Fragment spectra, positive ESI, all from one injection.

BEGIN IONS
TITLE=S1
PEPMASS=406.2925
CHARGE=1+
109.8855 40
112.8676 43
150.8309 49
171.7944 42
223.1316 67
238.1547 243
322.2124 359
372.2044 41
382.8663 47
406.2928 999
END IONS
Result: Unknown. Retention time: 9.8 min.

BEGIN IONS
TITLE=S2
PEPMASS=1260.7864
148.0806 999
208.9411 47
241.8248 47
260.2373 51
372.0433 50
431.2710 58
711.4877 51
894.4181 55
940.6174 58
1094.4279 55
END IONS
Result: No confident match or formula. Retention time: 9.8 min.

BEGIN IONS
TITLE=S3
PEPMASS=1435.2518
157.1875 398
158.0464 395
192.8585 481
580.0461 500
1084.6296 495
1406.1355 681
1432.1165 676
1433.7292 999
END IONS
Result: No confident match or formula. Retention time: 9.8 min.

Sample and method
Organism: Bifidobacterium longum
Acquired on: Orbitrap Fusion Lumos
Preparation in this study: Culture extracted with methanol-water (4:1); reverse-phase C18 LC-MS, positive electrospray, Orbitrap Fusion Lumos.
Extract: methanol-water (4:1)
Method: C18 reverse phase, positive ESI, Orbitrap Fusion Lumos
Time: 8 hours
Treatment: GR-7 (bile salt hydrolase inhibitor) with cholic acid and deoxycholic acid
Material: culture
Study: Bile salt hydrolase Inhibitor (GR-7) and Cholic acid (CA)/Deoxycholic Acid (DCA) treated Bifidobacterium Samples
